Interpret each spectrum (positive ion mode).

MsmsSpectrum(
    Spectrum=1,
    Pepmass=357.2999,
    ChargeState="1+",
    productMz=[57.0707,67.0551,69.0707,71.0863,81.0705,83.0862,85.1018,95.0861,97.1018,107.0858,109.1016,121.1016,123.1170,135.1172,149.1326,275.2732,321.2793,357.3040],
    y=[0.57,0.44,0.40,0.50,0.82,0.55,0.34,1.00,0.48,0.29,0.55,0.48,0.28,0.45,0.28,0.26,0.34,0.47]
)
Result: [M+H]+ of MG 18:1, C21H40O4. Retention time: 453 s.
Peak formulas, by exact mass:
- m/z 57.0707 C4H9+
- m/z 67.0551 C5H7+
- m/z 69.0707 C5H9+
- m/z 71.0863 C5H11+
- m/z 81.0705 C6H9+
- m/z 83.0862 C6H11+
- m/z 85.1018 C6H13+
- m/z 95.0861 C7H11+
- m/z 97.1018 C7H13+
- m/z 107.0858 C8H11+
- m/z 109.1016 C8H13+
- m/z 121.1016 C9H13+
- m/z 123.1170 C9H15+
- m/z 135.1172 C10H15+
- m/z 149.1326 C11H17+
- m/z 321.2793 C21H37O2+
- m/z 357.3040 C21H41O4+ (precursor)

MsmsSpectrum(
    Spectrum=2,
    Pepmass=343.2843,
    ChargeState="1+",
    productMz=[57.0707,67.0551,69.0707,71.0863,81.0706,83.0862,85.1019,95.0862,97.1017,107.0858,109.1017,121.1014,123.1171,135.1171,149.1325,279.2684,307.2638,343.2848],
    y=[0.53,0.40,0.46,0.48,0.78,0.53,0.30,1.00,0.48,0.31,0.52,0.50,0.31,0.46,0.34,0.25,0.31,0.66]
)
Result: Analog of 16-hydroxypalmitic acid (O=C(O)CCCCCCCCCCCCCCCO); mass difference +70.0419, +C4H6O. Formula C20H38O4, [M+H]+. The scaffold is a hypothesis. Retention time: 434 s.
Peak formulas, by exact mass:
- m/z 57.0707 C4H9+
- m/z 67.0551 C5H7+
- m/z 69.0707 C5H9+
- m/z 71.0863 C5H11+
- m/z 81.0706 C6H9+
- m/z 83.0862 C6H11+
- m/z 85.1019 C6H13+
- m/z 95.0862 C7H11+
- m/z 97.1017 C7H13+
- m/z 107.0858 C8H11+
- m/z 109.1017 C8H13+
- m/z 121.1014 C9H13+
- m/z 123.1171 C9H15+
- m/z 135.1171 C10H15+
- m/z 149.1325 C11H17+
- m/z 307.2638 C20H35O2+
- m/z 343.2848 C20H39O4+ (precursor)

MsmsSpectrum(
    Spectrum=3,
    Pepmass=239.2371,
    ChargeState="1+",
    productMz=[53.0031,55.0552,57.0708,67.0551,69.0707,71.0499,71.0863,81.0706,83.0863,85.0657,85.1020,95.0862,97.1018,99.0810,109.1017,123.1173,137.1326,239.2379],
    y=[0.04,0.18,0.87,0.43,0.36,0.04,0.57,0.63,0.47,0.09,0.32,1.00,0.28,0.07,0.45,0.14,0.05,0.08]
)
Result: Ion formula C16H31O+; adduct and structure open. Retention time: 493 s.
Peak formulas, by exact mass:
- m/z 55.0552 C4H7+
- m/z 57.0708 C4H9+
- m/z 67.0551 C5H7+
- m/z 69.0707 C5H9+
- m/z 71.0863 C5H11+
- m/z 81.0706 C6H9+
- m/z 83.0863 C6H11+
- m/z 85.0657 C5H9O+
- m/z 85.1020 C6H13+
- m/z 95.0862 C7H11+
- m/z 97.1018 C7H13+
- m/z 99.0810 C6H11O+
- m/z 109.1017 C8H13+
- m/z 123.1173 C9H15+
- m/z 137.1326 C10H17+
- m/z 239.2379 C16H31O+ (precursor)

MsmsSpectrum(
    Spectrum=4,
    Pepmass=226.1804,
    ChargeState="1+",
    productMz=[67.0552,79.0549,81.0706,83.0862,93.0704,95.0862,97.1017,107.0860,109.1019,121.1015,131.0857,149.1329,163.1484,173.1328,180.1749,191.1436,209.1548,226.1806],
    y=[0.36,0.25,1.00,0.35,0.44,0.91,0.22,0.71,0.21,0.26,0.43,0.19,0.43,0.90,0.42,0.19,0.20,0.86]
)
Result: Level 3: related to the [M+H-H2O]+ ion of Brassylic acid, O=C(O)CCCCCCCCCCCC(=O)O, with +HN -O (-0.9840 Da). That gives C13H24NO2+. Most simply O replaced by NH (such as acid to amide), position undetermined. The link is tentative. Retention time: 491 s.
Peak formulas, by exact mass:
- m/z 79.0549 C6H7+
- m/z 81.0706 C6H9+
- m/z 83.0862 C6H11+
- m/z 93.0704 C7H9+
- m/z 95.0862 C7H11+
- m/z 97.1017 C7H13+
- m/z 107.0860 C8H11+
- m/z 109.1019 C8H13+
- m/z 121.1015 C9H13+
- m/z 131.0857 C10H11+
- m/z 149.1329 C11H17+
- m/z 163.1484 C12H19+
- m/z 173.1328 C13H17+
- m/z 180.1749 C12H22N+
- m/z 191.1436 C13H19O+
- m/z 209.1548 C13H21O2+
- m/z 226.1806 C13H24NO2+ (precursor)

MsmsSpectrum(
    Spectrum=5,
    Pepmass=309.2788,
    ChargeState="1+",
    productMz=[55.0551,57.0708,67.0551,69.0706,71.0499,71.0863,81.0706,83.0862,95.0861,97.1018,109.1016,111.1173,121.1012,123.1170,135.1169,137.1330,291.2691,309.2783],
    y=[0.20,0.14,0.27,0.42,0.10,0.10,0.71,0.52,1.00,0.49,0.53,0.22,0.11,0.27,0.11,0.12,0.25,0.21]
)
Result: Ion formula C20H37O2+; adduct and structure open. Retention time: 459 s.
Peak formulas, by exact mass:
- m/z 55.0551 C4H7+
- m/z 57.0708 C4H9+
- m/z 67.0551 C5H7+
- m/z 69.0706 C5H9+
- m/z 71.0499 C4H7O+
- m/z 71.0863 C5H11+
- m/z 81.0706 C6H9+
- m/z 83.0862 C6H11+
- m/z 95.0861 C7H11+
- m/z 97.1018 C7H13+
- m/z 109.1016 C8H13+
- m/z 111.1173 C8H15+
- m/z 121.1012 C9H13+
- m/z 123.1170 C9H15+
- m/z 135.1169 C10H15+
- m/z 137.1330 C10H17+
- m/z 291.2691 C20H35O+
- m/z 309.2783 C20H37O2+ (precursor)

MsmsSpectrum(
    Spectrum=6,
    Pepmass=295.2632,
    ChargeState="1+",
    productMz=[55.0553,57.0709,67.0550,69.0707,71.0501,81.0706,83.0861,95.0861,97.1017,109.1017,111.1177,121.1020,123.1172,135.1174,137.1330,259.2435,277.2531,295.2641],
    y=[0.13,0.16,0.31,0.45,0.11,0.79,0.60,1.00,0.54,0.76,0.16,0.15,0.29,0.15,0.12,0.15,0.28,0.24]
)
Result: Ion formula C19H35O2+; adduct and structure open. Retention time: 440 s.
Peak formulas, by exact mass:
- m/z 55.0553 C4H7+
- m/z 57.0709 C4H9+
- m/z 67.0550 C5H7+
- m/z 69.0707 C5H9+
- m/z 71.0501 C4H7O+
- m/z 81.0706 C6H9+
- m/z 83.0861 C6H11+
- m/z 95.0861 C7H11+
- m/z 97.1017 C7H13+
- m/z 109.1017 C8H13+
- m/z 111.1177 C8H15+
- m/z 121.1020 C9H13+
- m/z 123.1172 C9H15+
- m/z 135.1174 C10H15+
- m/z 137.1330 C10H17+
- m/z 259.2435 C19H31+
- m/z 277.2531 C19H33O+
- m/z 295.2641 C19H35O2+ (precursor)

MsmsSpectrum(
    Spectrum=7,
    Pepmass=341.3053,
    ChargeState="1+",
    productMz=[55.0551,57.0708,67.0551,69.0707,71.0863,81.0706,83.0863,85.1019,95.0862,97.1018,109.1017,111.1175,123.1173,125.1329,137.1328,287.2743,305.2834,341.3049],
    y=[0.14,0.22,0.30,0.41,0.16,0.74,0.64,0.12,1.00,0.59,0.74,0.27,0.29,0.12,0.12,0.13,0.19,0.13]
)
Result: Ion formula C21H41O3+; adduct and structure open. Retention time: 478 s.
Structure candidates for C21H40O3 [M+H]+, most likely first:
- (2-heptadec-8-enyl-1,3-dioxolan-4-yl)methanol, CCCCCCCCC=CCCCCCCCC1OCC(CO)O1 0.14
- none of these 0.86
Peak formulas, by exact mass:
- m/z 55.0551 C4H7+
- m/z 57.0708 C4H9+
- m/z 67.0551 C5H7+
- m/z 69.0707 C5H9+
- m/z 71.0863 C5H11+
- m/z 81.0706 C6H9+
- m/z 83.0863 C6H11+
- m/z 85.1019 C6H13+
- m/z 95.0862 C7H11+
- m/z 97.1018 C7H13+
- m/z 109.1017 C8H13+
- m/z 111.1175 C8H15+
- m/z 123.1173 C9H15+
- m/z 125.1329 C9H17+
- m/z 137.1328 C10H17+
- m/z 287.2743 C21H35+
- m/z 341.3049 C21H41O3+ (precursor)

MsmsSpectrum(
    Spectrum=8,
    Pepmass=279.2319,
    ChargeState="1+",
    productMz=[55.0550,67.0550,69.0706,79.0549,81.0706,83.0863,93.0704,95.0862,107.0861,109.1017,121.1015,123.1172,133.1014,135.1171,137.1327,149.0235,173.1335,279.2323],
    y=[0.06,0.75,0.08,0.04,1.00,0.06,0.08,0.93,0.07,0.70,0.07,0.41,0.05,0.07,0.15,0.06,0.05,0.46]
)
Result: Ion formula C18H31O2+; adduct and structure open. Retention time: 447 s.
Peak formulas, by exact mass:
- m/z 55.0550 C4H7+
- m/z 67.0550 C5H7+
- m/z 69.0706 C5H9+
- m/z 79.0549 C6H7+
- m/z 81.0706 C6H9+
- m/z 83.0863 C6H11+
- m/z 93.0704 C7H9+
- m/z 95.0862 C7H11+
- m/z 107.0861 C8H11+
- m/z 109.1017 C8H13+
- m/z 121.1015 C9H13+
- m/z 123.1172 C9H15+
- m/z 133.1014 C10H13+
- m/z 135.1171 C10H15+
- m/z 137.1327 C10H17+
- m/z 279.2323 C18H31O2+ (precursor)

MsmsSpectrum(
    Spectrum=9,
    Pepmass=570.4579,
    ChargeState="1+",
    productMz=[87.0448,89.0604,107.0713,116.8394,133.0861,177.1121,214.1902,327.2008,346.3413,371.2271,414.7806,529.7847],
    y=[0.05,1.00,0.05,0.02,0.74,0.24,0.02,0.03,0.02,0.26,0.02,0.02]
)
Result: C29H64NO9+; most likely C29H60O9 as [M+NH4]+. No structure assigned. Class: Organooxygen compounds. Retention time: 440 s.
Structure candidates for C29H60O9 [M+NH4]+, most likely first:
- CCCCCCCCCCCC(C)OCCOCCOCCOCCOCCOCCOCCOCCO 0.26
- CCCCCCCCCCCCCOCCOCCOCCOCCOCCOCCOCCOCCO 0.14
- CCCCCCCCCCC(CC)OCCOCCOCCOCCOCCOCCOCCOCCO (in silico) 0.04
- CCCCCCC(CCCCCC)OCCOCCOCCOCCOCCOCCOCCOCCO (in silico) 0.03
- none of these 0.53
Peak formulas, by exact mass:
- m/z 87.0448 C4H7O2+
- m/z 89.0604 C4H9O2+
- m/z 107.0713 C4H11O3+
- m/z 133.0861 C6H13O3+
- m/z 177.1121 C8H17O4+

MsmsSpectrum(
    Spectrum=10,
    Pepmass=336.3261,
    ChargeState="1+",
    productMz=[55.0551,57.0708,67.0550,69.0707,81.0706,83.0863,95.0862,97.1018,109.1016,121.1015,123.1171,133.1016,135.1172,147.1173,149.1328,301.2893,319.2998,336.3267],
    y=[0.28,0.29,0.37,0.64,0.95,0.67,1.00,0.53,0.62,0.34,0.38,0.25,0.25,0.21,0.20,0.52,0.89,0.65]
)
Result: C22H42NO+; most likely C22H41NO as [M+H]+. No structure assigned. Retention time: 461 s.
Peak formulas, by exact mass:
- m/z 55.0551 C4H7+
- m/z 57.0708 C4H9+
- m/z 67.0550 C5H7+
- m/z 69.0707 C5H9+
- m/z 81.0706 C6H9+
- m/z 83.0863 C6H11+
- m/z 95.0862 C7H11+
- m/z 97.1018 C7H13+
- m/z 109.1016 C8H13+
- m/z 121.1015 C9H13+
- m/z 123.1171 C9H15+
- m/z 133.1016 C10H13+
- m/z 135.1172 C10H15+
- m/z 147.1173 C11H15+
- m/z 149.1328 C11H17+
- m/z 301.2893 C22H37+
- m/z 336.3267 C22H42NO+ (precursor)

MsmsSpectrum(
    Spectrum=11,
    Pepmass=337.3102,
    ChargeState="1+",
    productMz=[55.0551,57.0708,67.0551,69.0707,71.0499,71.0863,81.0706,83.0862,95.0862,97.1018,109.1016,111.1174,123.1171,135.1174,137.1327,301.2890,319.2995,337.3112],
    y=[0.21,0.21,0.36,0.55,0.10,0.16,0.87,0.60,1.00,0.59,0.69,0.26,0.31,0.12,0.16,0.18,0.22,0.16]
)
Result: Ion formula C22H41O2+; adduct and structure open. Retention time: 497 s.
Peak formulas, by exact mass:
- m/z 55.0551 C4H7+
- m/z 57.0708 C4H9+
- m/z 67.0551 C5H7+
- m/z 69.0707 C5H9+
- m/z 71.0499 C4H7O+
- m/z 71.0863 C5H11+
- m/z 81.0706 C6H9+
- m/z 83.0862 C6H11+
- m/z 95.0862 C7H11+
- m/z 97.1018 C7H13+
- m/z 109.1016 C8H13+
- m/z 111.1174 C8H15+
- m/z 123.1171 C9H15+
- m/z 135.1174 C10H15+
- m/z 137.1327 C10H17+
- m/z 337.3112 C22H41O2+ (precursor)

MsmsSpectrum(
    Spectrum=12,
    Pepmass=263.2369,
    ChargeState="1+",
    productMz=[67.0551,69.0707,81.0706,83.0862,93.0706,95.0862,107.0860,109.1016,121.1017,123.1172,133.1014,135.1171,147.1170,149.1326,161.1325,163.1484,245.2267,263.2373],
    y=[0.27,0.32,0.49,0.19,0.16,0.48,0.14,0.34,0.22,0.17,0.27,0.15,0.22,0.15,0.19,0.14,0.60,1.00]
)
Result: Ion formula C18H31O+; adduct and structure open. Class: Fatty Acyls. Retention time: 440 s.
Peak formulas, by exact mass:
- m/z 67.0551 C5H7+
- m/z 69.0707 C5H9+
- m/z 81.0706 C6H9+
- m/z 83.0862 C6H11+
- m/z 93.0706 C7H9+
- m/z 95.0862 C7H11+
- m/z 107.0860 C8H11+
- m/z 109.1016 C8H13+
- m/z 121.1017 C9H13+
- m/z 123.1172 C9H15+
- m/z 133.1014 C10H13+
- m/z 135.1171 C10H15+
- m/z 147.1170 C11H15+
- m/z 149.1326 C11H17+
- m/z 161.1325 C12H17+
- m/z 163.1484 C12H19+
- m/z 245.2267 C18H29+
- m/z 263.2373 C18H31O+ (precursor)

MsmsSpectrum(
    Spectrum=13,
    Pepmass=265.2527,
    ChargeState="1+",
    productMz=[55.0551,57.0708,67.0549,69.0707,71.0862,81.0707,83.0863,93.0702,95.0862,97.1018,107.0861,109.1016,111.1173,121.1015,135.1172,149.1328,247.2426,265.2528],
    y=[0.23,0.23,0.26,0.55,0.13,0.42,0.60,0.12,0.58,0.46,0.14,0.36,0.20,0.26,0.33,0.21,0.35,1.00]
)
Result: Ion formula C18H33O+; adduct and structure open. Retention time: 467 s.
Peak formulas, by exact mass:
- m/z 55.0551 C4H7+
- m/z 57.0708 C4H9+
- m/z 67.0549 C5H7+
- m/z 69.0707 C5H9+
- m/z 71.0862 C5H11+
- m/z 81.0707 C6H9+
- m/z 83.0863 C6H11+
- m/z 93.0702 C7H9+
- m/z 95.0862 C7H11+
- m/z 97.1018 C7H13+
- m/z 107.0861 C8H11+
- m/z 109.1016 C8H13+
- m/z 111.1173 C8H15+
- m/z 121.1015 C9H13+
- m/z 135.1172 C10H15+
- m/z 149.1328 C11H17+
- m/z 247.2426 C18H31+
- m/z 265.2528 C18H33O+ (precursor)

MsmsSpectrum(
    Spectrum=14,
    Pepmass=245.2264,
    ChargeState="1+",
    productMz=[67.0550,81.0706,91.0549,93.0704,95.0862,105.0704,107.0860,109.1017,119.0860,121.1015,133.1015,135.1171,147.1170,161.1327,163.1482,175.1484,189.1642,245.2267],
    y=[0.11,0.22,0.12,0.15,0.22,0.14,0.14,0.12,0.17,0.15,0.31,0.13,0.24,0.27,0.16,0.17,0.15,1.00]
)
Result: Ion formula C18H29+; adduct and structure open. Retention time: 447 s.
Peak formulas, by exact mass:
- m/z 67.0550 C5H7+
- m/z 81.0706 C6H9+
- m/z 91.0549 C7H7+
- m/z 93.0704 C7H9+
- m/z 95.0862 C7H11+
- m/z 105.0704 C8H9+
- m/z 107.0860 C8H11+
- m/z 109.1017 C8H13+
- m/z 119.0860 C9H11+
- m/z 121.1015 C9H13+
- m/z 133.1015 C10H13+
- m/z 135.1171 C10H15+
- m/z 147.1170 C11H15+
- m/z 161.1327 C12H17+
- m/z 163.1482 C12H19+
- m/z 175.1484 C13H19+
- m/z 189.1642 C14H21+
- m/z 245.2267 C18H29+ (precursor)

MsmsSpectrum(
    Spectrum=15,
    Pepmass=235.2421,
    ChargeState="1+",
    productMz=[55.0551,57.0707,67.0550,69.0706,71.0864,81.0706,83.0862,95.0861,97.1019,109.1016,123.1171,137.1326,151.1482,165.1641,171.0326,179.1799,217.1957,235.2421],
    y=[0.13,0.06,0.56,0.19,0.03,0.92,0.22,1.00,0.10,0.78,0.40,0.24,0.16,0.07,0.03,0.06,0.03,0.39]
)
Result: Ion formula C17H31+; adduct and structure open. Retention time: 423 s.
Peak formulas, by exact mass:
- m/z 55.0551 C4H7+
- m/z 57.0707 C4H9+
- m/z 67.0550 C5H7+
- m/z 69.0706 C5H9+
- m/z 81.0706 C6H9+
- m/z 83.0862 C6H11+
- m/z 95.0861 C7H11+
- m/z 97.1019 C7H13+
- m/z 109.1016 C8H13+
- m/z 123.1171 C9H15+
- m/z 137.1326 C10H17+
- m/z 151.1482 C11H19+
- m/z 165.1641 C12H21+
- m/z 179.1799 C13H23+
- m/z 235.2421 C17H31+ (precursor)

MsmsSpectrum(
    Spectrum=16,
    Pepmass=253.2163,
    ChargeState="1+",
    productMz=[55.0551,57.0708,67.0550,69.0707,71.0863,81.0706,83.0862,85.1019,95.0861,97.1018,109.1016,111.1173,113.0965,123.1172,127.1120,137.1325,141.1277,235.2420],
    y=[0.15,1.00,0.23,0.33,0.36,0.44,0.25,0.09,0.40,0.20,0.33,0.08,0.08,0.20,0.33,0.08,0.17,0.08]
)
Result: Ion formula C16H29O2+; adduct and structure open. Retention time: 428 s.
Peak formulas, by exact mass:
- m/z 55.0551 C4H7+
- m/z 57.0708 C4H9+
- m/z 67.0550 C5H7+
- m/z 69.0707 C5H9+
- m/z 71.0863 C5H11+
- m/z 81.0706 C6H9+
- m/z 83.0862 C6H11+
- m/z 85.1019 C6H13+
- m/z 95.0861 C7H11+
- m/z 97.1018 C7H13+
- m/z 109.1016 C8H13+
- m/z 111.1173 C8H15+
- m/z 113.0965 C7H13O+
- m/z 123.1172 C9H15+
- m/z 127.1120 C8H15O+
- m/z 137.1325 C10H17+
- m/z 141.1277 C9H17O+

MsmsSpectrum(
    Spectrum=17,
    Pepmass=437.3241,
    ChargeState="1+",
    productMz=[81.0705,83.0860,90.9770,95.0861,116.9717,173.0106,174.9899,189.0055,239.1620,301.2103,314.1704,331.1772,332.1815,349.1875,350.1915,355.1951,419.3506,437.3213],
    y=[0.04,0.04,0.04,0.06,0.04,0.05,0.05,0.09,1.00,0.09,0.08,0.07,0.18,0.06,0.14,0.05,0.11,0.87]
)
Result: Not annotated. Retention time: 493 s.

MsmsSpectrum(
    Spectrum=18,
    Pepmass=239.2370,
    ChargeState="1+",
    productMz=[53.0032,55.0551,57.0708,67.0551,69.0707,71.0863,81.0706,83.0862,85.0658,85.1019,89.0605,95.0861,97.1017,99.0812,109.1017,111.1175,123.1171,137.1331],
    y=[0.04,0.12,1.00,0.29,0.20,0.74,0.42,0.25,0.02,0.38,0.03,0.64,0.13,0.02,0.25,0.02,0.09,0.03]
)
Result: Ion formula C16H31O+; adduct and structure open. Retention time: 464 s.
Peak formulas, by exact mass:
- m/z 55.0551 C4H7+
- m/z 57.0708 C4H9+
- m/z 67.0551 C5H7+
- m/z 69.0707 C5H9+
- m/z 71.0863 C5H11+
- m/z 81.0706 C6H9+
- m/z 83.0862 C6H11+
- m/z 85.1019 C6H13+
- m/z 95.0861 C7H11+
- m/z 97.1017 C7H13+
- m/z 109.1017 C8H13+
- m/z 123.1171 C9H15+

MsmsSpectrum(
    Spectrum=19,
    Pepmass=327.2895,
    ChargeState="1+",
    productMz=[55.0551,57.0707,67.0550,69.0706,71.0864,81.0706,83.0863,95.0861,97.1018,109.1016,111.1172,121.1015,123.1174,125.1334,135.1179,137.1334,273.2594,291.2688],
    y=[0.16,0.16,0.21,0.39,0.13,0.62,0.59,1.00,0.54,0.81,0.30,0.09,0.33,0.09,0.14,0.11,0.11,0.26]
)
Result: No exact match. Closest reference: MG 18:1 ([M+H-H2O]+ 339.2894), shifted by -12.0000 (-C). Ion formula C20H39O3+. The scaffold is a hypothesis. Retention time: 458 s.
Peak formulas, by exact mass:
- m/z 55.0551 C4H7+
- m/z 57.0707 C4H9+
- m/z 67.0550 C5H7+
- m/z 69.0706 C5H9+
- m/z 71.0864 C5H11+
- m/z 81.0706 C6H9+
- m/z 83.0863 C6H11+
- m/z 95.0861 C7H11+
- m/z 97.1018 C7H13+
- m/z 109.1016 C8H13+
- m/z 111.1172 C8H15+
- m/z 121.1015 C9H13+
- m/z 123.1174 C9H15+
- m/z 125.1334 C9H17+
- m/z 135.1179 C10H15+
- m/z 137.1334 C10H17+

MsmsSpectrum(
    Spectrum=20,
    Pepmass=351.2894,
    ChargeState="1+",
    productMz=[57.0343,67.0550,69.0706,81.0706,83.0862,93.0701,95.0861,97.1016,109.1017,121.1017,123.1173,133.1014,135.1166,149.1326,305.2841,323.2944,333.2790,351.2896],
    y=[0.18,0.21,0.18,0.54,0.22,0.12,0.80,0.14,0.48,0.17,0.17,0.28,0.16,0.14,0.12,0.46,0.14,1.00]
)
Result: Ion formula C22H39O3+; adduct and structure open. Retention time: 439 s.
Peak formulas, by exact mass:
- m/z 57.0343 C3H5O+
- m/z 67.0550 C5H7+
- m/z 69.0706 C5H9+
- m/z 81.0706 C6H9+
- m/z 83.0862 C6H11+
- m/z 93.0701 C7H9+
- m/z 95.0861 C7H11+
- m/z 97.1016 C7H13+
- m/z 109.1017 C8H13+
- m/z 121.1017 C9H13+
- m/z 123.1173 C9H15+
- m/z 133.1014 C10H13+
- m/z 135.1166 C10H15+
- m/z 149.1326 C11H17+
- m/z 351.2896 C22H39O3+ (precursor)

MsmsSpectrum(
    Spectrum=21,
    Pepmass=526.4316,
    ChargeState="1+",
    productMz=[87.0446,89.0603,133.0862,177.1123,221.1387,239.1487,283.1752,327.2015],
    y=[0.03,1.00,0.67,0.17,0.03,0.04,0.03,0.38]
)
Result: C27H60NO8+; most likely C27H56O8 as [M+NH4]+. No structure assigned. Retention time: 441 s.
Structure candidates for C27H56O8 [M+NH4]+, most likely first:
- CCCCCCCCCCCCCOCCOCCOCCOCCOCCOCCOCCO 0.19
- CCCCCCCCCCCC(C)OCCOCCOCCOCCOCCOCCOCCO (in silico) 0.10
- none of these 0.71

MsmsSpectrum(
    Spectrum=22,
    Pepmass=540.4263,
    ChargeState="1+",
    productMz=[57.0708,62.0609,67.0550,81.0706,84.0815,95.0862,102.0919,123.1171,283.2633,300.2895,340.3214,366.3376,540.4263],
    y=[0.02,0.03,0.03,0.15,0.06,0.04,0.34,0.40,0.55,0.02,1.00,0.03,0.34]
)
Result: C31H58NO6+; most likely C31H57NO6 as [M+H]+. No structure assigned. Retention time: 429 s.
Structure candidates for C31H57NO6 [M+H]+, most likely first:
- CCCCCCCCCCCCCCCC(=O)OCCN1C(C)(C)CC(OC(=O)CCC(=O)O)CC1(C)C (in silico) 0.23
- none of these 0.77
Peak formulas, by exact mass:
- m/z 81.0706 C6H9+
- m/z 84.0815 C5H10N+
- m/z 102.0919 C5H12NO+
- m/z 123.1171 C9H15+
- m/z 340.3214 C21H42NO2+
- m/z 540.4263 C31H58NO6+ (precursor)

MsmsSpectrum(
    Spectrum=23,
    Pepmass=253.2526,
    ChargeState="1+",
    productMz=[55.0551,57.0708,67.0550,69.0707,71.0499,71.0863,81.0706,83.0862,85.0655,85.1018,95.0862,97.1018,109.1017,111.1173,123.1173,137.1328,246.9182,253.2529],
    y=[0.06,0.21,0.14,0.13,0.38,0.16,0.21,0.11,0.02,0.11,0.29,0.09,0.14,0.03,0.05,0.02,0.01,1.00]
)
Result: Ion formula C17H33O+; adduct and structure open. Retention time: 456 s.
Peak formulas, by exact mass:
- m/z 55.0551 C4H7+
- m/z 57.0708 C4H9+
- m/z 67.0550 C5H7+
- m/z 69.0707 C5H9+
- m/z 71.0499 C4H7O+
- m/z 71.0863 C5H11+
- m/z 81.0706 C6H9+
- m/z 83.0862 C6H11+
- m/z 85.0655 C5H9O+
- m/z 85.1018 C6H13+
- m/z 95.0862 C7H11+
- m/z 97.1018 C7H13+
- m/z 109.1017 C8H13+
- m/z 111.1173 C8H15+
- m/z 123.1173 C9H15+
- m/z 137.1328 C10H17+
- m/z 253.2529 C17H33O+ (precursor)

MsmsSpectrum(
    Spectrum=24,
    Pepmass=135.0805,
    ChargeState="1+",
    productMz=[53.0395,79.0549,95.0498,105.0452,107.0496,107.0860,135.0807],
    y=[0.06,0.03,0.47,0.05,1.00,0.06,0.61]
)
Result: Ion formula C9H11O+; adduct and structure open. Retention time: 445 s.
Peak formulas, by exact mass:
- m/z 53.0395 C4H5+
- m/z 95.0498 C6H7O+
- m/z 107.0496 C7H7O+
- m/z 107.0860 C8H11+
- m/z 135.0807 C9H11O+ (precursor)

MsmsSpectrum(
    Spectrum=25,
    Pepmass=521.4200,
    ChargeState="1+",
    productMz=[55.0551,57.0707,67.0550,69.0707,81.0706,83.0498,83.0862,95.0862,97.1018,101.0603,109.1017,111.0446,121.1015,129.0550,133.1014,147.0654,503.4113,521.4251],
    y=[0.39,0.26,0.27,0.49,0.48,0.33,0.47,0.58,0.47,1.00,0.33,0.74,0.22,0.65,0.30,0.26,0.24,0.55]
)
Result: C32H57O5+; most likely C32H56O5 as [M+H]+. No structure assigned. Retention time: 494 s.
Peak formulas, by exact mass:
- m/z 55.0551 C4H7+
- m/z 57.0707 C4H9+
- m/z 67.0550 C5H7+
- m/z 69.0707 C5H9+
- m/z 81.0706 C6H9+
- m/z 83.0498 C5H7O+
- m/z 83.0862 C6H11+
- m/z 95.0862 C7H11+
- m/z 97.1018 C7H13+
- m/z 101.0603 C5H9O2+
- m/z 109.1017 C8H13+
- m/z 111.0446 C6H7O2+
- m/z 121.1015 C9H13+
- m/z 129.0550 C6H9O3+
- m/z 133.1014 C10H13+
- m/z 147.0654 C6H11O4+
- m/z 503.4113 C32H55O4+
- m/z 521.4251 C32H57O5+ (precursor)

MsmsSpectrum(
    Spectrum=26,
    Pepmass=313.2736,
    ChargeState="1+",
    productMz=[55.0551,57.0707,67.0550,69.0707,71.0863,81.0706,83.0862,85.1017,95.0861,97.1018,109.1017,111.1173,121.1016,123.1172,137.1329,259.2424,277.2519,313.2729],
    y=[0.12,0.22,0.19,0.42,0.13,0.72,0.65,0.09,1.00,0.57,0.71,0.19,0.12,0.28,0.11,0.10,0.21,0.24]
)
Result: C19H37O3+; most likely C19H36O3 as [M+H]+. No structure assigned. Class: Fatty Acyls. Retention time: 438 s.
Peak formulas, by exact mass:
- m/z 55.0551 C4H7+
- m/z 57.0707 C4H9+
- m/z 67.0550 C5H7+
- m/z 69.0707 C5H9+
- m/z 71.0863 C5H11+
- m/z 81.0706 C6H9+
- m/z 83.0862 C6H11+
- m/z 85.1017 C6H13+
- m/z 95.0861 C7H11+
- m/z 97.1018 C7H13+
- m/z 109.1017 C8H13+
- m/z 111.1173 C8H15+
- m/z 121.1016 C9H13+
- m/z 123.1172 C9H15+
- m/z 137.1329 C10H17+
- m/z 259.2424 C19H31+
- m/z 313.2729 C19H37O3+ (precursor)

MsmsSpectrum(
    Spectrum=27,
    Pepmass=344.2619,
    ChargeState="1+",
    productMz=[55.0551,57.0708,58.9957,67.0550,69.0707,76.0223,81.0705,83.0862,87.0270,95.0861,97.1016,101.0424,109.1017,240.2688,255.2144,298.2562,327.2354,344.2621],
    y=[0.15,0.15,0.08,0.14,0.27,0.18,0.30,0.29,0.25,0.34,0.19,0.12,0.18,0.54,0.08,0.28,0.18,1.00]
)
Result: C19H38NO2S+; most likely C19H37NO2S as [M+H]+. No structure assigned. Retention time: 430 s.
Structure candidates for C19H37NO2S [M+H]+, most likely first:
- CCCCCCCCCCCCCCCC1NC(C(=O)O)CS1 (in silico) 0.21
- none of these 0.79
Peak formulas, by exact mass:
- m/z 55.0551 C4H7+
- m/z 57.0708 C4H9+
- m/z 58.9957 C2H3S+
- m/z 67.0550 C5H7+
- m/z 69.0707 C5H9+
- m/z 76.0223 C2H6NS+
- m/z 81.0705 C6H9+
- m/z 83.0862 C6H11+
- m/z 87.0270 C4H7S+
- m/z 95.0861 C7H11+
- m/z 97.1016 C7H13+
- m/z 101.0424 C5H9S+
- m/z 109.1017 C8H13+
- m/z 240.2688 C16H34N+
- m/z 255.2144 C16H31S+
- m/z 344.2621 C19H38NO2S+ (precursor)

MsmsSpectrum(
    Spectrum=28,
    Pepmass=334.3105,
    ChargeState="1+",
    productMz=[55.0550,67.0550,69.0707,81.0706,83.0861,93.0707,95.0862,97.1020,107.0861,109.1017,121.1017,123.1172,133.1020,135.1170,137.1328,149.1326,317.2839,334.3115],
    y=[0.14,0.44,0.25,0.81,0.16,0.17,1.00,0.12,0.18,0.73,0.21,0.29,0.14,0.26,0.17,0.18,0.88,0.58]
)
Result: Ion formula C22H40NO+; adduct and structure open. Class: Fatty Acyls. Retention time: 495 s.
Peak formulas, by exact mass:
- m/z 55.0550 C4H7+
- m/z 67.0550 C5H7+
- m/z 69.0707 C5H9+
- m/z 81.0706 C6H9+
- m/z 83.0861 C6H11+
- m/z 93.0707 C7H9+
- m/z 95.0862 C7H11+
- m/z 97.1020 C7H13+
- m/z 107.0861 C8H11+
- m/z 109.1017 C8H13+
- m/z 121.1017 C9H13+
- m/z 123.1172 C9H15+
- m/z 133.1020 C10H13+
- m/z 135.1170 C10H15+
- m/z 137.1328 C10H17+
- m/z 149.1326 C11H17+
- m/z 334.3115 C22H40NO+ (precursor)

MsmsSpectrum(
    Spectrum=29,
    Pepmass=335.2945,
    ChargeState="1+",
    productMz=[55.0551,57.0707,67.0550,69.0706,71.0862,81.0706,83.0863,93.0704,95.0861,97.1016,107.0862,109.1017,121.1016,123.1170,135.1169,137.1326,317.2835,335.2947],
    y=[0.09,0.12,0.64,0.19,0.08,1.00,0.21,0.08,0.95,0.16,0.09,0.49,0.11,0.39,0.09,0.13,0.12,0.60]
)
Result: Ion formula C22H39O2+; adduct and structure open. Class: Fatty Acyls. Retention time: 452 s.
Peak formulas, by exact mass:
- m/z 55.0551 C4H7+
- m/z 57.0707 C4H9+
- m/z 67.0550 C5H7+
- m/z 69.0706 C5H9+
- m/z 71.0862 C5H11+
- m/z 81.0706 C6H9+
- m/z 83.0863 C6H11+
- m/z 93.0704 C7H9+
- m/z 95.0861 C7H11+
- m/z 97.1016 C7H13+
- m/z 107.0862 C8H11+
- m/z 109.1017 C8H13+
- m/z 121.1016 C9H13+
- m/z 123.1170 C9H15+
- m/z 135.1169 C10H15+
- m/z 137.1326 C10H17+
- m/z 335.2947 C22H39O2+ (precursor)

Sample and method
Organism: Homo sapiens
Acquired on: Q Exactive
Study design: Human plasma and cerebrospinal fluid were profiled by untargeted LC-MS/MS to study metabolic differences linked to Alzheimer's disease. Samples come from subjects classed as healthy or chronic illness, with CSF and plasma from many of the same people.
Clinical group: Alzheimer's disease or chronic illness
Method: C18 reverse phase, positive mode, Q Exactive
Material: blood plasma
Extract: methanol-water (4:1)
Project: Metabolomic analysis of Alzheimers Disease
Tags: Alzheimer's, Plasma, CSF
